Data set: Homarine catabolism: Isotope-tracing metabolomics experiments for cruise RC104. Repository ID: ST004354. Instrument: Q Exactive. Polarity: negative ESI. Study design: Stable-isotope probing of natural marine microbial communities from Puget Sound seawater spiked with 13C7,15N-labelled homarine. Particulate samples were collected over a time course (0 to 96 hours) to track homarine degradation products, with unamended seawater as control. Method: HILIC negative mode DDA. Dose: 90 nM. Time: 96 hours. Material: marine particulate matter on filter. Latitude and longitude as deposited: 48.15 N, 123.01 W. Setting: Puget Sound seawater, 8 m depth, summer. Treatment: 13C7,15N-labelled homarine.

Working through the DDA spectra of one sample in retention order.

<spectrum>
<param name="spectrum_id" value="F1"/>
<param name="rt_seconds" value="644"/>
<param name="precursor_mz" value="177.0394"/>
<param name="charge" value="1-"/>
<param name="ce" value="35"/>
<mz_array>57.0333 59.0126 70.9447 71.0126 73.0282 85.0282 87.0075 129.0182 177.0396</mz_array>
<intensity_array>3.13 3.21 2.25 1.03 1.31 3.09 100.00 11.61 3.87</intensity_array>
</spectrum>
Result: 2-keto-3-deoxy-d-gluconic acid, C6H10O6, [M-H]-, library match (level 2). SMILES O=C(O)C(=O)CC(O)C(O)CO.
Fragment ions: 57.0333 = C3H5O-; 59.0126 = C2H3O2- acetate or sugar cross-ring ion; 71.0126 = C3H3O2-; 73.0282 = C3H5O2-; 85.0282 = C4H5O2-; 87.0075 = C3H3O3-; 129.0182 = C5H5O4-; 177.0396 = precursor

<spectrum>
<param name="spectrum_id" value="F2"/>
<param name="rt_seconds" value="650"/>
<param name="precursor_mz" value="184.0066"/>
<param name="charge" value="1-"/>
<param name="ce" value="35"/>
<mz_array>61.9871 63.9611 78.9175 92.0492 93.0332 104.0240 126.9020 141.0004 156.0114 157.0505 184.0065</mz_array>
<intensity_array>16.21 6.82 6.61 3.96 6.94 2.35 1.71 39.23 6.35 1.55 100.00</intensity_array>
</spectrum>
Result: Level 4: C7H6NO3S-.
Fragment ions: 92.0492 = C6H6N-; 93.0332 = C6H5O-; 141.0004 = C6H5O2S-; 156.0114 = C6H6NO2S-; 184.0065 = precursor

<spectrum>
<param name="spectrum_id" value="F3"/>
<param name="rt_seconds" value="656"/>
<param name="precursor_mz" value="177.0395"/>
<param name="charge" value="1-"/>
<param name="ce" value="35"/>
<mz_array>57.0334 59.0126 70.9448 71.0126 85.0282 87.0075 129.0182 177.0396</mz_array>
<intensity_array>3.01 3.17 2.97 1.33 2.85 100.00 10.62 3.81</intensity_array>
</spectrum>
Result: Level 2: 2-keto-3-deoxy-d-gluconic acid | C6H10O6 | [M-H]- | O=C(O)C(=O)CC(O)C(O)CO.
Fragment ions: 57.0334 = C3H5O-; 59.0126 = C2H3O2- acetate or sugar cross-ring ion; 71.0126 = C3H3O2-; 85.0282 = C4H5O2-; 87.0075 = C3H3O3-; 129.0182 = C5H5O4-; 177.0396 = precursor
